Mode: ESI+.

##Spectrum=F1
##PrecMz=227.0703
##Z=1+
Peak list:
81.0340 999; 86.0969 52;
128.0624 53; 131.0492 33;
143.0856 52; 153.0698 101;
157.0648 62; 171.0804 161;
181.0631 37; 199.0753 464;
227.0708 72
Composition C14H11O3+; not identified further. (p = 1.00). Retention 2.7 min.
Peak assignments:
227.0708 C14H11O3+ (precursor)
199.0753 C13H11O2+ (CO lost)
171.0804 C12H11O+ (C2O2 lost)
157.0648 C11H9O+ (C3H2O2 lost)
153.0698 C12H9+ (C2H2O3 lost)
143.0856 C11H11+ (C3O3 lost)
81.0340 C5H5O+

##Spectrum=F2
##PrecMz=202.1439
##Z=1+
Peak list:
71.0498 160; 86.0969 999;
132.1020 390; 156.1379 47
C10H20NO3+; most likely C10H19NO3 as [M+H]+. No structure assigned. Class: Carboxylic acids and derivatives. (p = 1.00). Retention 2.7 min.
Peak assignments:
156.1379 C9H18NO+ (CH2O2 lost)
132.1020 C6H14NO2+ (C4H6O lost)
86.0969 C5H12N+
71.0498 C4H7O+

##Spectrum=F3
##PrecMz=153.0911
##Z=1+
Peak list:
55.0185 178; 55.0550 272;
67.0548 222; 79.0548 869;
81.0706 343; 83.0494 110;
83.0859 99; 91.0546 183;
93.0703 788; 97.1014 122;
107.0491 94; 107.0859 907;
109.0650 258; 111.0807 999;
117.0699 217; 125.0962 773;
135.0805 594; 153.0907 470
Composition C9H13O2+; not identified further. (p = 1.00). Retention 2.7 min.
Peak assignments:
153.0907 C9H13O2+ (precursor)
135.0805 C9H11O+ (H2O lost)
125.0962 C8H13O+ (CO lost)
117.0699 C9H9+ (2 H2O lost)
111.0807 C7H11O+ (C2H2O lost)
109.0650 C7H9O+ (C2H4O lost)
107.0859 C8H11+ (CH2O2 lost)
107.0491 C7H7O+ (C2H6O lost)
97.1014 C7H13+ (C2O2 lost)
93.0703 C7H9+ (C2H4O2 lost)
91.0546 C7H7+ (C2H6O2 lost)
83.0859 C6H11+ (C3H2O2 lost)
83.0494 C5H7O+ (C4H6O lost)
81.0706 C6H9+ (C3H4O2 lost)
79.0548 C6H7+ (C3H6O2 lost)
67.0548 C5H7+ (C4H6O2 lost)
55.0550 C4H7+ (C5H6O2 lost)
55.0185 C3H3O+ (C6H10O lost)

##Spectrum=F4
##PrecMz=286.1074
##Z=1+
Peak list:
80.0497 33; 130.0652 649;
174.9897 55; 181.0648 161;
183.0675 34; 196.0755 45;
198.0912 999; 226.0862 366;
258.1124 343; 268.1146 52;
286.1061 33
Composition C16H16NO4+; not identified further. (p = 1.00). Retention 2.8 min.
Peak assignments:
286.1061 C16H16NO4+ (precursor)
258.1124 C15H16NO3+ (CO lost)
226.0862 C14H12NO2+ (C2H4O2 lost)
198.0912 C13H12NO+ (C3H4O3 lost)
196.0755 C13H10NO+ (C3H6O3 lost)
181.0648 C13H9O+
130.0652 C9H8N+

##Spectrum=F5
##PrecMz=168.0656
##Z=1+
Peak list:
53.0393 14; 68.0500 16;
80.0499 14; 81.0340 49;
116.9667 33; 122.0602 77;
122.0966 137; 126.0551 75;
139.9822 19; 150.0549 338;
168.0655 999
C8H10NO3+; most likely C8H9NO3 as [M+H]+. No structure assigned. (p = 0.98). Retention 2.8 min.
Peak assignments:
168.0655 C8H10NO3+ (precursor)
150.0549 C8H8NO2+ (H2O lost)
126.0551 C6H8NO2+ (C2H2O lost)
122.0602 C7H8NO+ (CH2O2 lost)
81.0340 C5H5O+ (C3H5NO2 lost)
80.0499 C5H6N+ (C3H4O3 lost)
68.0500 C4H6N+
53.0393 C4H5+

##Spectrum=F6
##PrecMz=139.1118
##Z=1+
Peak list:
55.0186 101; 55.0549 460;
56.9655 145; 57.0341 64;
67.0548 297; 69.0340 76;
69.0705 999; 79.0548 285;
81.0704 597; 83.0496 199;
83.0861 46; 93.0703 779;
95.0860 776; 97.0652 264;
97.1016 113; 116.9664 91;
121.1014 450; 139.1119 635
Composition C9H15O+; not identified further. (p = 1.00). Retention 2.8 min.
Peak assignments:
139.1119 C9H15O+ (precursor)
121.1014 C9H13+ (H2O lost)
97.1016 C7H13+ (C2H2O lost)
97.0652 C6H9O+ (C3H6 lost)
95.0860 C7H11+ (C2H4O lost)
93.0703 C7H9+ (C2H6O lost)
83.0861 C6H11+ (C3H4O lost)
83.0496 C5H7O+ (C4H8 lost)
81.0704 C6H9+ (C3H6O lost)
79.0548 C6H7+ (C3H8O lost)
69.0705 C5H9+ (C4H6O lost)
69.0340 C4H5O+ (C5H10 lost)
67.0548 C5H7+ (C4H8O lost)
57.0341 C3H5O+ (C6H10 lost)
55.0549 C4H7+ (C5H8O lost)
55.0186 C3H3O+ (C6H12 lost)

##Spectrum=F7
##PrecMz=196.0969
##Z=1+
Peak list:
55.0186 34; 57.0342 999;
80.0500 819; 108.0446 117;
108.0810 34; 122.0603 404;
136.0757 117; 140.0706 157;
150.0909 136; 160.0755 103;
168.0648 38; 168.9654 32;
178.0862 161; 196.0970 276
C10H14NO3+; most likely C10H13NO3 as [M+H]+. No structure assigned. (p = 0.95). Retention 2.8 min.
Peak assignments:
196.0970 C10H14NO3+ (precursor)
178.0862 C10H12NO2+ (H2O lost)
160.0755 C10H10NO+ (2 H2O lost)
150.0909 C9H12NO+ (CH2O2 lost)
140.0706 C7H10NO2+ (C3H4O lost)
136.0757 C8H10NO+ (C2H4O2 lost)
122.0603 C7H8NO+ (C3H6O2 lost)
108.0446 C6H6NO+ (C4H8O2 lost)
80.0500 C5H6N+
57.0342 C3H5O+
Structure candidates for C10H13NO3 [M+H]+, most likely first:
3-(3-propanoylpyrrol-1-yl)propanoic acid, CCC(=O)c1ccn(CCC(=O)O)c1 (19%)
3-(4-ethyl-5-formyl-1H-pyrrol-3-yl)propanoic acid, CCc1c(CCC(=O)O)c[nH]c1C=O (4%)
other (77%)

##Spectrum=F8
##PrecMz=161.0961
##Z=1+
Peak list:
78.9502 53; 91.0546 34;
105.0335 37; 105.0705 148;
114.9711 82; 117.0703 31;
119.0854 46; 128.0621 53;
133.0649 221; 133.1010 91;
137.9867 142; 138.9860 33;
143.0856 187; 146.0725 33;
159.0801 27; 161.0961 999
Composition C11H13O+; not identified further. (p = 1.00). Retention 2.8 min.
Peak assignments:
161.0961 C11H13O+ (precursor)
146.0725 C10H10O+•
143.0856 C11H11+ (H2O lost)
133.1010 C10H13+ (CO lost)
133.0649 C9H9O+ (C2H4 lost)
128.0621 C10H8+•
119.0854 C9H11+ (C2H2O lost)
117.0703 C9H9+ (C2H4O lost)
105.0705 C8H9+ (C3H4O lost)
105.0335 C7H5O+ (C4H8 lost)
91.0546 C7H7+ (C4H6O lost)

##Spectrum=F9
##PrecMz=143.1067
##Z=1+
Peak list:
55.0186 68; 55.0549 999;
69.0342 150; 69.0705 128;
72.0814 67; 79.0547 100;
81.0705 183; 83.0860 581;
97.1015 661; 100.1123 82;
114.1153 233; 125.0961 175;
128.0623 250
C8H15O2+; most likely C8H14O2 as [M+H]+. No structure assigned. (p = 0.91). Retention 2.8 min.
Peak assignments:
125.0961 C8H13O+ (H2O lost)
97.1015 C7H13+ (CH2O2 lost)
83.0860 C6H11+ (C2H4O2 lost)
81.0705 C6H9+ (C2H6O2 lost)
79.0547 C6H7+ (C2H8O2 lost)
69.0705 C5H9+ (C3H6O2 lost)
69.0342 C4H5O+ (C4H10O lost)
55.0549 C4H7+ (C4H8O2 lost)
55.0186 C3H3O+ (C5H12O lost)
Structure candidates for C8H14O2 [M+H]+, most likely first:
CCCC1CCCC(=O)O1 (26%)
gamma-Octanolactone, CCCCC1CCC(=O)O1 (13%)
6,6-dimethyloxepan-2-one, CC1(C)CCCC(=O)OC1 (3%)
other (58%)

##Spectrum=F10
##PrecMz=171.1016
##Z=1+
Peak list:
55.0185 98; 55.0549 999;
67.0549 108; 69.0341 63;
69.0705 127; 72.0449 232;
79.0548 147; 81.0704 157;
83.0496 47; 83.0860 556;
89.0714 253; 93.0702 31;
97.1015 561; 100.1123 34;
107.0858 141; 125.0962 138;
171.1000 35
Composition C9H15O3+; not identified further. Class: Lactones. (p = 1.00). Retention 2.8 min.
Peak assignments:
171.1000 C9H15O3+ (precursor)
125.0962 C8H13O+ (CH2O2 lost)
107.0858 C8H11+ (CH2O2 + H2O lost)
97.1015 C7H13+ (C2H2O3 lost)
83.0860 C6H11+ (C3H4O3 lost)
83.0496 C5H7O+ (C4H8O2 lost)
81.0704 C6H9+ (C3H6O3 lost)
79.0548 C6H7+ (C3H8O3 lost)
69.0705 C5H9+
69.0341 C4H5O+
67.0549 C5H7+
55.0549 C4H7+
55.0185 C3H3O+

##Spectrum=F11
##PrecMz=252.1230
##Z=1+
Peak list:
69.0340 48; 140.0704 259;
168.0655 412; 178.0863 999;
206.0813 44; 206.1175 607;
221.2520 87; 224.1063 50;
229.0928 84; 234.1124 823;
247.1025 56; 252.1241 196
Composition C13H18NO4+; not identified further. (p = 1.00). Retention 2.8 min.
Peak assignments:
252.1241 C13H18NO4+ (precursor)
234.1124 C13H16NO3+ (H2O lost)
206.1175 C12H16NO2+ (CH2O2 lost)
206.0813 C11H12NO3+ (C2H6O lost)
178.0863 C10H12NO2+ (C3H6O2 lost)
168.0655 C8H10NO3+ (C5H8O lost)
140.0704 C7H10NO2+
69.0340 C4H5O+

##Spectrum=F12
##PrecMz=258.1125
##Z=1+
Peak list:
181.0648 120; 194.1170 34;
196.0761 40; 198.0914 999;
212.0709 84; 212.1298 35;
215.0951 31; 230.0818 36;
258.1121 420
Composition C15H16NO3+; not identified further. (p = 0.99). Retention 2.8 min.
Peak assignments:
258.1121 C15H16NO3+ (precursor)
212.0709 C13H10NO2+ (C2H6O lost)
198.0914 C13H12NO+ (C2H4O2 lost)
196.0761 C13H10NO+ (C2H6O2 lost)
181.0648 C13H9O+ (C2H7NO2 lost)

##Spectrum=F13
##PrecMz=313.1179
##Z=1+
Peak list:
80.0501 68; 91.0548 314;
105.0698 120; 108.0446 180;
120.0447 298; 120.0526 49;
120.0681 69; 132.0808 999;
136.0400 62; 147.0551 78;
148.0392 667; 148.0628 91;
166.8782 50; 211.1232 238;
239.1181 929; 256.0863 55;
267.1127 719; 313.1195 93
C17H17N2O4+; most likely C17H16N2O4 as [M+H]+. No structure assigned. (p = 0.87). Retention 2.8 min.
Peak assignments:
313.1195 C17H17N2O4+ (precursor)
267.1127 C16H15N2O2+ (CH2O2 lost)
239.1181 C15H15N2O+ (C2H2O3 lost)
211.1232 C14H15N2+
148.0392 C8H6NO2+
147.0551 C8H7N2O+
136.0400 C7H6NO2+
132.0808 C9H10N+
120.0447 C7H6NO+
108.0446 C6H6NO+
105.0698 C8H9+
91.0548 C7H7+
80.0501 C5H6N+

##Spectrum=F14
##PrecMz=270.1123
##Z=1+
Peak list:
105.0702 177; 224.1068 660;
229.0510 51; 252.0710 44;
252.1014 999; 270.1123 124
C16H16NO3+; most likely C16H15NO3 as [M+H]+. No structure assigned. (p = 0.97). Retention 2.8 min.
Peak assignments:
270.1123 C16H16NO3+ (precursor)
252.1014 C16H14NO2+ (H2O lost)
224.1068 C15H14NO+ (CH2O2 lost)
105.0702 C8H9+

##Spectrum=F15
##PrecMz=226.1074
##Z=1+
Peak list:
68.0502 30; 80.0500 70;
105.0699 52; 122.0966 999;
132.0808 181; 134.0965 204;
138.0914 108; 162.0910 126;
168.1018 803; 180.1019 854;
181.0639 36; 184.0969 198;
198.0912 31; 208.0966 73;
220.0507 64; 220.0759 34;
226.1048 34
C11H16NO4+; most likely C11H15NO4 as [M+H]+. No structure assigned. Class: Carboxylic acids and derivatives. (p = 0.97). Retention 2.8 min.
Peak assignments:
208.0966 C11H14NO3+ (H2O lost)
184.0969 C9H14NO3+ (C2H2O lost)
180.1019 C10H14NO2+ (CH2O2 lost)
168.1018 C9H14NO2+ (C2H2O2 lost)
162.0910 C10H12NO+ (CH2O2 + H2O lost)
138.0914 C8H12NO+ (C3H4O3 lost)
134.0965 C9H12N+ (C2H4O4 lost)
132.0808 C9H10N+ (C2H6O4 lost)
122.0966 C8H12N+
105.0699 C8H9+
80.0500 C5H6N+

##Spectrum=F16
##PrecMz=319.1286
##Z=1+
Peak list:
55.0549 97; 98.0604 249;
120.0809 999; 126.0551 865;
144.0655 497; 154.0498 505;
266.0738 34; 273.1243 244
C16H19N2O5+; most likely C16H18N2O5 as [M+H]+. No structure assigned. Class: Carboxylic acids and derivatives. (p = 0.98). Retention 2.8 min.
Peak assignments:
273.1243 C15H17N2O3+ (CH2O2 lost)
154.0498 C7H8NO3+
144.0655 C6H10NO3+
126.0551 C6H8NO2+
120.0809 C8H10N+
98.0604 C5H8NO+
55.0549 C4H7+

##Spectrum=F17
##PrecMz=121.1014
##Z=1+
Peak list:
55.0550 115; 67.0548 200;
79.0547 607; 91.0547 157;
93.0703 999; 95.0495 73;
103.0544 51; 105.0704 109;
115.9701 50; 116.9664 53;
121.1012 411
Composition C9H13+; not identified further. May be an in-source fragment. (p = 1.00). Retention 2.8 min.
Peak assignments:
121.1012 C9H13+ (precursor)
105.0704 C8H9+ (CH4 lost)
93.0703 C7H9+ (C2H4 lost)
91.0547 C7H7+ (C2H6 lost)
79.0547 C6H7+ (C3H6 lost)
67.0548 C5H7+ (C4H6 lost)
55.0550 C4H7+ (C5H6 lost)

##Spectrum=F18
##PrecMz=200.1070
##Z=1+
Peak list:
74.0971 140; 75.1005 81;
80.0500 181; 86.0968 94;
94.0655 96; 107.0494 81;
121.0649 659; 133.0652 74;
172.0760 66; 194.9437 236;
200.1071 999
Composition C13H14NO+; not identified further. (p = 0.98). Retention 2.8 min.
Peak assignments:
200.1071 C13H14NO+ (precursor)
172.0760 C11H10NO+ (C2H4 lost)
133.0652 C9H9O+ (C4H5N lost)
121.0649 C8H9O+ (C5H5N lost)
107.0494 C7H7O+ (C6H7N lost)
94.0655 C6H8N+
80.0500 C5H6N+
Structure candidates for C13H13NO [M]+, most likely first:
4-(2-pyridin-1-ium-1-ylethyl)phenolate, [O-]c1ccc(CC[n+]2ccccc2)cc1 (24%)
other (76%)

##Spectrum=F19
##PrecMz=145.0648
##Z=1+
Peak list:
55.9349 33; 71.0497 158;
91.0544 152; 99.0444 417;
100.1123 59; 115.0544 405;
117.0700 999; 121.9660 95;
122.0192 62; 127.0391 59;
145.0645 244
Composition C10H9O+; not identified further. (p = 1.00). Retention 2.9 min.
Peak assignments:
145.0645 C10H9O+ (precursor)
117.0700 C9H9+ (CO lost)
115.0544 C9H7+ (CH2O lost)
91.0544 C7H7+ (C3H2O lost)

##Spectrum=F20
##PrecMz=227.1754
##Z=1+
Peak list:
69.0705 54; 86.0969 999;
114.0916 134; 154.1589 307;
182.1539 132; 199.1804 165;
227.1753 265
Composition C12H23N2O2+; not identified further. Class: Carboxylic acids and derivatives. (p = 1.00). Retention 2.9 min.
Peak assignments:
227.1753 C12H23N2O2+ (precursor)
199.1804 C11H23N2O+ (CO lost)
182.1539 C11H20NO+ (CH3NO lost)
154.1589 C10H20N+ (C2H3NO2 lost)
114.0916 C6H12NO+
86.0969 C5H12N+
69.0705 C5H9+

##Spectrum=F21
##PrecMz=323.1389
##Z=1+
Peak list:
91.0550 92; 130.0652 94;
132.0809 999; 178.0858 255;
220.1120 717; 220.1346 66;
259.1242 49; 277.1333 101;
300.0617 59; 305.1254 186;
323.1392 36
C19H19N2O3+; most likely C19H18N2O3 as [M+H]+. No structure assigned. (p = 0.91). Retention 2.9 min.
Peak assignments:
323.1392 C19H19N2O3+ (precursor)
277.1333 C18H17N2O+ (CH2O2 lost)
259.1242 C18H15N2+ (CH2O2 + H2O lost)
220.1120 C16H14N+
178.0858 C10H12NO2+
132.0809 C9H10N+
130.0652 C9H8N+
91.0550 C7H7+
Structure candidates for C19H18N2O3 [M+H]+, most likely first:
O=C(CNC(Cc1ccccc1)C(=O)O)c1c[nH]c2ccccc12 (in silico) (19%)
other (81%)

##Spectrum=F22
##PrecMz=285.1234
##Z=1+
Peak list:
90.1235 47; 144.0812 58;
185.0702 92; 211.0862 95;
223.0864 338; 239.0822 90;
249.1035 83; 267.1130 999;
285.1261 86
C16H17N2O3+; most likely C16H16N2O3 as [M+H]+. No structure assigned. (p = 0.97). Retention 2.9 min.
Peak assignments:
285.1261 C16H17N2O3+ (precursor)
267.1130 C16H15N2O2+ (H2O lost)
249.1035 C16H13N2O+ (2 H2O lost)
239.0822 C14H11N2O2+ (C2H6O lost)
223.0864 C14H11N2O+ (C2H6O2 lost)
211.0862 C13H11N2O+ (C3H6O2 lost)
144.0812 C10H10N+

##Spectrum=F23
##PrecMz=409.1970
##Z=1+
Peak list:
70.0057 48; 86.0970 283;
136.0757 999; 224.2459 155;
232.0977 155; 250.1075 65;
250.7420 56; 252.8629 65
C20H29N2O7+; most likely C20H28N2O7 as [M+H]+. No structure assigned. Class: Carboxylic acids and derivatives. (p = 0.96). Retention 2.9 min.
Peak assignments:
250.1075 C13H16NO4+
232.0977 C13H14NO3+
136.0757 C8H10NO+
86.0970 C5H12N+

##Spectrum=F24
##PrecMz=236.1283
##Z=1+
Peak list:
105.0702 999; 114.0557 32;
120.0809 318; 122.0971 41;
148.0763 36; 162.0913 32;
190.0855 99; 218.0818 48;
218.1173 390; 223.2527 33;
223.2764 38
C13H18NO3+; most likely C13H17NO3 as [M+H]+. No structure assigned. (p = 0.98). Retention 2.9 min.
Peak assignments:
218.1173 C13H16NO2+ (H2O lost)
122.0971 C8H12N+
120.0809 C8H10N+
105.0702 C8H9+

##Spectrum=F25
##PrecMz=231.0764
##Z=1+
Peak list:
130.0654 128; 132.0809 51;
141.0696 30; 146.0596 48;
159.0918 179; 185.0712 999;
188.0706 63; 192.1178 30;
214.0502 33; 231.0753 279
Composition C12H11N2O3+; not identified further. (p = 0.99). Retention 2.9 min.
Peak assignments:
231.0753 C12H11N2O3+ (precursor)
188.0706 C11H10NO2+ (HNCO lost)
185.0712 C11H9N2O+ (CH2O2 lost)
159.0918 C10H11N2+ (C2O3 lost)
146.0596 C9H8NO+ (C3H3NO2 lost)
132.0809 C9H10N+ (C3HNO3 lost)
130.0654 C9H8N+

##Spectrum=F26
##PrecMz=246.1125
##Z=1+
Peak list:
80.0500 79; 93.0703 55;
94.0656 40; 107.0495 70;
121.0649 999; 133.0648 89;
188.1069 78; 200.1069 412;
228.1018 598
Composition C14H16NO3+; not identified further. (p = 1.00). Retention 2.9 min.
Peak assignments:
228.1018 C14H14NO2+ (H2O lost)
200.1069 C13H14NO+ (CH2O2 lost)
188.1069 C12H14NO+ (C2H2O2 lost)
133.0648 C9H9O+
121.0649 C8H9O+
107.0495 C7H7O+
94.0656 C6H8N+
93.0703 C7H9+
80.0500 C5H6N+

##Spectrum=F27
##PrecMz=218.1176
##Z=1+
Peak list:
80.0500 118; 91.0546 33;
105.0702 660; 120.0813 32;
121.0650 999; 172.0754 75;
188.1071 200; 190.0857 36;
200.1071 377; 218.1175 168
Composition C13H16NO2+; not identified further. (p = 1.00) Possibly an in-source product of F24. Retention 2.9 min.
Peak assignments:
218.1175 C13H16NO2+ (precursor)
200.1071 C13H14NO+ (H2O lost)
188.1071 C12H14NO+ (CH2O lost)
172.0754 C11H10NO+ (C2H6O lost)
121.0650 C8H9O+ (C5H7NO lost)
105.0702 C8H9+
80.0500 C5H6N+

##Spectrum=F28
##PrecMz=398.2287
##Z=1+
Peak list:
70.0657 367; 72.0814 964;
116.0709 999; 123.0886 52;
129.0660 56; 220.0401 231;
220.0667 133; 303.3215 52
C19H32N3O6+; most likely C19H31N3O6 as [M+H]+. No structure assigned. Class: Carboxylic acids and derivatives. (p = 0.96). Retention 2.9 min.
Peak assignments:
129.0660 C5H9N2O2+
116.0709 C5H10NO2+
72.0814 C4H10N+
70.0657 C4H8N+

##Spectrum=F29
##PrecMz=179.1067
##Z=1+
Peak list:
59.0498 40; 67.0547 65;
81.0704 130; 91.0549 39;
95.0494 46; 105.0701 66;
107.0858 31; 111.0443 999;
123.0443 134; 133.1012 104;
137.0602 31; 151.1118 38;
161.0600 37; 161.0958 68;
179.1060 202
Composition C11H15O2+; not identified further. (p = 1.00). Retention 2.9 min.
Peak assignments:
179.1060 C11H15O2+ (precursor)
161.0958 C11H13O+ (H2O lost)
133.1012 C10H13+ (CH2O2 lost)
123.0443 C7H7O2+ (C4H8 lost)
111.0443 C6H7O2+ (C5H8 lost)
105.0701 C8H9+ (C3H6O2 lost)
95.0494 C6H7O+ (C5H8O lost)
81.0704 C6H9+ (C5H6O2 lost)
67.0547 C5H7+
59.0498 C3H7O+

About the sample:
Organisms in the study include: Botrytis cinerea, Bacillus subtilis
Acquired on: Q Exactive HF
This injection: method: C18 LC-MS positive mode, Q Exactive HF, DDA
Data set: Botrytis-Bacillus - Interaction
Tags: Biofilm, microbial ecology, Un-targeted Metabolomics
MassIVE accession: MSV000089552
